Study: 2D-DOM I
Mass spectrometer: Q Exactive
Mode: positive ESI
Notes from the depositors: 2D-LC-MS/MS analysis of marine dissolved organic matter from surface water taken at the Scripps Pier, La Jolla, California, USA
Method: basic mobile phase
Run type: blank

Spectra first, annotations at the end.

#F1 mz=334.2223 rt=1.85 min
81.0705(5) "C6H9+"
83.0497(16) "C5H7O+"
83.0861(4) "C6H11+"
93.0704(7) "C7H9+"
95.0860(7) "C7H11+"
97.0653(10) "C6H9O+"
101.0602(72) "C5H9O2+"
107.0859(9) "C8H11+"
109.1016(6) "C8H13+"
111.0444(100) "C6H7O2+"
111.0810(3)
129.0548(83) "C6H9O3+"
135.1169(49) "C10H15+"
147.0652(64) "C6H11O4+"
153.1275(77) "C10H17O+"
171.1380(62) "C10H19O2+"
281.1748(27) "C16H25O4+"
299.1854(28) "C16H27O5+"
317.1958(15) "C16H29O6+"
#F2 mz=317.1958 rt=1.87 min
81.0706(7) "C6H9+"
83.0497(18) "C5H7O+"
83.0860(4) "C6H11+"
93.0704(10) "C7H9+"
95.0861(8) "C7H11+"
97.0653(11) "C6H9O+"
101.0602(87) "C5H9O2+"
107.0860(11) "C8H11+"
109.1015(5) "C8H13+"
111.0444(100)
111.0805(5)
111.1172(4)
129.0548(93) "C6H9O3+"
135.1170(59) "C10H15+"
147.0652(74) "C6H11O4+"
153.1274(76) "C10H17O+"
171.1380(47)
239.9082(6)
280.8109(6)
281.1746(19) "C16H25O4+"
299.1851(14) "C16H27O5+"
317.1963(3) "C16H29O6+ (precursor)"
#F3 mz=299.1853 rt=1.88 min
79.0549(4)
81.0707(8) "C6H9+"
83.0498(20) "C5H7O+"
83.0861(6) "C6H11+"
93.0705(9) "C7H9+"
95.0862(10) "C7H11+"
97.0652(14) "C6H9O+"
101.0601(75) "C5H9O2+"
107.0860(15) "C8H11+"
109.1018(5) "C8H13+"
111.0444(100) "C6H7O2+"
111.0811(5) "C7H11O+"
129.0547(65) "C6H9O3+"
135.1170(41) "C10H15+"
147.0649(19) "C6H11O4+"
153.1275(42) "C10H17O+"
171.1382(12) "C10H19O2+"
193.1852(3)
233.2376(3)
276.8154(27)
280.8128(4)
281.1747(7) "C16H25O4+"
#F4 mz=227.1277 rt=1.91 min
79.0548(9) "C6H7+"
81.0705(10) "C6H9+"
83.0861(6) "C6H11+"
93.0704(18) "C7H9+"
95.0496(3)
95.0860(26) "C7H11+"
99.0444(3)
105.0702(4) "C8H9+"
107.0495(6) "C7H7O+"
107.0858(17) "C8H11+"
117.0702(4) "C9H9+"
119.0858(8) "C9H11+"
121.0651(4) "C8H9O+"
121.1014(12) "C9H13+"
125.0599(4)
135.1169(57) "C10H15+"
145.1012(28) "C11H13+"
163.1117(91) "C11H15O+"
181.1222(16) "C11H17O2+"
209.1172(4) "C12H17O3+"
227.1277(100) "C12H19O4+ (precursor)"
#F5 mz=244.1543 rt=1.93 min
93.0704(5) "C7H9+"
95.0860(7) "C7H11+"
107.0859(5) "C8H11+"
121.1013(4)
135.1169(19) "C10H15+"
145.1012(8) "C11H13+"
163.1117(35) "C11H15O+"
181.1223(8) "C11H17O2+"
209.1169(4)
227.1278(100) "C12H19O4+"
#F6 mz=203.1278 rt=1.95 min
79.0548(8) "C6H7+"
81.0705(6) "C6H9+"
83.0861(29) "C6H11+"
93.0704(8) "C7H9+"
97.1017(84) "C7H13+"
107.0859(28) "C8H11+"
111.0808(8) "C7H11O+"
125.0963(100) "C8H13O+"
135.0805(20) "C9H11O+"
139.0754(4)
153.0910(15) "C9H13O2+"
157.0860(4)
157.1223(8) "C9H17O2+"
171.1015(4) "C9H15O3+"
189.1117(3)
203.1278(35) "C10H19O4+ (precursor)"
#F7 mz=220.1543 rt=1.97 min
83.0861(7) "C6H11+"
91.0547(4) "C7H7+"
93.0704(3)
97.1017(31) "C7H13+"
107.0859(13) "C8H11+"
125.0963(57) "C8H13O+"
135.0806(14) "C9H11O+"
153.0911(14) "C9H13O2+"
157.1225(7) "C9H17O2+"
171.1015(5) "C9H15O3+"
185.1172(4)
187.8829(13)
189.1123(4) "C9H17O4+"
196.8833(9)
203.1279(100) "C10H19O4+"
210.8989(5)
#F8 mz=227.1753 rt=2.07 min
79.0549(2) "C6H7+"
95.0858(1)
96.0812(19) "C6H10N+"
97.0654(1)
113.1076(3) "C6H13N2+"
114.0916(14) "C6H12NO+"
115.0757(1) "C6H11O2+"
135.1165(1) "C10H15+"
163.1123(2) "C11H15O+"
209.1649(22) "C12H21N2O+"
227.1754(100) "C12H23N2O2+ (precursor)"
#F9 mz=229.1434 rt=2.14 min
79.0548(3) "C6H7+"
81.0705(21) "C6H9+"
91.0548(9) "C7H7+"
95.0860(3) "C7H11+"
97.0654(7) "C6H9O+"
105.0703(14) "C8H9+"
107.0858(6) "C8H11+"
109.0651(4) "C7H9O+"
119.0858(14) "C9H11+"
121.1012(11) "C9H13+"
123.1171(19) "C9H15+"
129.0700(3) "C10H9+"
133.1013(5) "C10H13+"
147.1168(87) "C11H15+"
157.1013(16) "C12H13+"
161.0822(9)
165.1275(40) "C11H17O+"
175.1118(22) "C12H15O+"
183.1379(3) "C11H19O2+"
193.1225(6) "C12H17O2+"
211.1329(5)
229.1434(100) "C12H21O4+ (precursor)"
#F10 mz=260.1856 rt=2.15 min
81.0705(10) "C6H9+"
93.0705(8) "C7H9+"
95.0860(9) "C7H11+"
97.0654(8) "C6H9O+"
105.0706(6) "C8H9+"
119.0859(12) "C9H11+"
121.1021(7) "C9H13+"
123.1177(8) "C9H15+"
147.1169(22) "C11H15+"
161.1327(38) "C12H17+"
165.1277(11) "C11H17O+"
169.0857(8)
179.1430(27) "C12H19O+"
189.1286(14) "C13H17O+"
196.1706(14) "C12H22NO+"
207.1390(27) "C13H19O2+"
224.1658(19) "C13H22NO2+"
225.1480(29)
229.1432(100) "C12H21O4+"
233.2066(6)
243.1605(21) "C13H23O4+"
260.1862(9) "C13H26NO4+ (precursor)"
#F11 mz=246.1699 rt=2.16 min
81.0705(5) "C6H9+"
85.0290(26) "C4H5O2+"
105.0702(4) "C8H9+"
119.0858(4)
121.1015(4) "C9H13+"
123.1172(5) "C9H15+"
147.1169(30) "C11H15+"
157.1014(4) "C12H13+"
165.1276(19) "C11H17O+"
175.1119(7) "C12H15O+"
187.0967(7) "C9H15O4+"
193.1225(6) "C12H17O2+"
211.1322(5)
229.1436(100) "C12H21O4+"
246.1701(19) "C12H24NO4+ (precursor)"
#F12 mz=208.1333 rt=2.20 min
106.0655(2) "C7H8N+"
121.0652(10) "C8H9O+"
149.0598(18) "C9H9O2+"
162.1274(8) "C11H16N+"
189.8816(3)
190.1227(43) "C12H16NO+"
198.8816(2)
208.1333(100) "C12H18NO2+ (precursor)"
#F13 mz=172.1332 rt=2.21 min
91.0548(6) "C7H7+"
93.0704(5) "C7H9+"
95.0860(8) "C7H11+"
109.1015(36) "C8H13+"
111.1171(5) "C8H15+"
119.0858(9) "C9H11+"
130.9667(3)
136.1122(6) "C9H14N+"
137.0962(12) "C9H13O+"
148.9772(65)
154.1227(100) "C9H16NO+"
172.1333(37) "C9H18NO2+ (precursor)"
#F14 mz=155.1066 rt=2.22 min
79.0548(5) "C6H7+"
81.0705(42) "C6H9+"
83.0862(19) "C6H11+"
85.0654(7) "C5H9O+"
91.0547(15) "C7H7+"
93.0705(9) "C7H9+"
95.0861(17) "C7H11+"
107.0861(6) "C8H11+"
109.1016(100) "C8H13+"
111.0807(12) "C7H11O+"
113.9204(8)
113.9639(4)
119.0862(6) "C9H11+"
131.9310(16)
131.9744(3)
137.0965(5) "C9H13O+"
#F15 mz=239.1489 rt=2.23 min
89.0603(100) "C4H9O2+"
133.0860(44) "C6H13O3+"
151.0965(4)
177.1123(4) "C8H17O4+"
239.1492(10) "C10H23O6+ (precursor)"
#F16 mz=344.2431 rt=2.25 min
79.0549(7) "C6H7+"
81.0705(12) "C6H9+"
93.0705(12) "C7H9+"
95.0860(13) "C7H11+"
107.0859(11) "C8H11+"
121.1015(26) "C9H13+"
131.0855(8) "C10H11+"
133.1013(8) "C10H13+"
135.1170(20) "C10H15+"
145.1014(9) "C11H13+"
147.1172(8) "C11H15+"
163.1117(8) "C11H15O+"
171.1170(6) "C13H15+"
175.1118(9) "C12H15O+"
193.1222(7)
227.1793(11) "C17H23+"
245.1900(13) "C17H25O+"
255.1741(17) "C18H23O+"
263.2007(37) "C17H27O2+"
273.1850(66) "C18H25O2+"
291.1955(100) "C18H27O3+"
309.2062(40) "C18H29O4+"
#F17 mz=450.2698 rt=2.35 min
83.0861(7) "C6H11+"
97.1017(32) "C7H13+"
107.0860(9) "C8H11+"
125.0963(50) "C8H13O+"
135.0805(6) "C9H11O+"
143.1069(3)
153.0907(5) "C9H13O2+"
171.1017(11) "C9H15O3+"
189.1122(59) "C9H17O4+"
227.1279(100) "C12H19O4+"
245.1384(66) "C12H21O5+"
397.2220(19) "C21H33O7+"
415.2329(62) "C21H35O8+"
#F18 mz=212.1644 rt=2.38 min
79.0549(6) "C6H7+"
81.0705(26) "C6H9+"
83.0862(33) "C6H11+"
86.0608(6) "C4H8NO+"
93.0704(26) "C7H9+"
95.0861(11) "C7H11+"
97.0653(12) "C6H9O+"
98.9848(9)
100.0760(9) "C5H10NO+"
107.0859(21) "C8H11+"
109.1015(8) "C8H13+"
111.0808(12) "C7H11O+"
114.0916(7) "C6H12NO+"
121.1015(14) "C9H13+"
149.1326(58) "C11H17+"
159.1171(11) "C12H15+"
166.1591(82) "C11H20N+"
167.1431(19) "C11H19O+"
184.1698(13) "C11H22NO+"
189.8809(8)
194.1544(7) "C12H20NO+"
212.1646(100) "C12H22NO2+ (precursor)"
#F19 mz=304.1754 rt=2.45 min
87.0443(4)
95.0859(5) "C7H11+"
97.1016(8) "C7H13+"
109.1014(7) "C8H13+"
111.1172(15) "C8H15+"
118.0864(15) "C5H12NO2+"
119.0858(8) "C9H11+"
125.0965(6) "C8H13O+"
137.0961(14) "C9H13O+"
155.1064(25) "C9H15O2+"
215.1279(100) "C11H19O4+"
262.9224(4)
263.9050(4)
269.1386(7) "C14H21O5+"
#F20 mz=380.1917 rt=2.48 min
83.0497(14) "C5H7O+"
97.0653(6) "C6H9O+"
101.0602(20) "C5H9O2+"
111.0444(81) "C6H7O2+"
115.0756(23) "C6H11O2+"
129.0548(57) "C6H9O3+"
143.0704(28) "C7H11O3+"
147.0652(17) "C6H11O4+"
157.0858(4)
161.0809(29) "C7H13O4+"
185.0810(81) "C9H13O4+"
203.0915(87) "C9H15O5+"
217.1072(63) "C10H17O5+"
345.1544(100) "C16H25O8+"

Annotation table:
F1 (334.2223): Likely formula C16H28O6 ([M+NH4]+, ion C16H32NO6+).
Candidates for C16H28O6 [M+NH4]+, with the chance of each: O=C(O)CCCCCCCCCOC(=O)CCCCC(=O)O (in silico): 17%; not listed: 83%
F2 (317.1958): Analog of 3-hydroxydecanoyl glutamic acid (CCCCCCCC(O)CC(=O)NC(CCC(=O)O)C(=O)O); mass difference -0.9952, +CH -N. Likely C16H28O6, observed as [M+H]+. The formula is firmer than the structure.
F3 (299.1853): Composition C16H27O5+; not identified further. May be an in-source fragment of F1.
F4 (227.1277): Composition C12H19O4+; not identified further. Possibly an in-source product of F5.
F5 (244.1543): Composition C12H22NO4+; not identified further.
F6 (203.1278): Composition C10H19O4+; not identified further.
F7 (220.1543): Likely formula C10H18O4 ([M+NH4]+, ion C10H22NO4+).
Candidates for C10H18O4 [M+NH4]+, with the chance of each: COC(=O)CCCCCCCC(=O)O: 23%; Sebacic acid, O=C(O)CCCCCCCCC(=O)O: 21%; not listed: 56%
F8 (227.1753): Composition C12H23N2O2+; not identified further.
F9 (229.1434): Level 3: C12H20O4 | [M+H]+ | FA 12:2;O2 or isomer. Belongs to fatty acid. Co-elutes with F10, which gives this ion as a fragment: possibly formed in the source.
F10 (260.1856): Composition C13H26NO4+; not identified further.
F11 (246.1699): Composition C12H24NO4+; not identified further. Class: Fatty Acyls.
F12 (208.1333): Composition C12H18NO2+; not identified further.
F13 (172.1332): Composition C9H18NO2+; not identified further. Class: Fatty Acyls.
F14 (155.1066): Likely formula C9H14O2 ([M+H]+, ion C9H15O2+).
Candidates for C9H14O2 [M+H]+, with the chance of each: 3-ethyl-2-ethylidenepentanedial, CC=C(C=O)C(CC)CC=O: 6%; 5,5-dimethyl-3-methylideneoxepan-2-one, C=C1CC(C)(C)CCOC1=O: 3%; 3-methylidene-4-propan-2-yloxan-2-one, C=C1C(=O)OCCC1C(C)C: 3%; not listed: 88%
F15 (239.1489): Composition C10H23O6+; not identified further. Class: Organooxygen compounds. Possibly formed in the source.
F16 (344.2431): Likely formula C18H30O5 ([M+NH4]+, ion C18H34NO5+).
F17 (450.2698): Tentative composition C21H40NO9+.
F18 (212.1644): Composition C12H22NO2+; not identified further.
F19 (304.1754): Composition C14H26NO6+; not identified further.
F20 (380.1917): Likely formula C16H26O9 ([M+NH4]+, ion C16H30NO9+). Class: Glycerolipids.
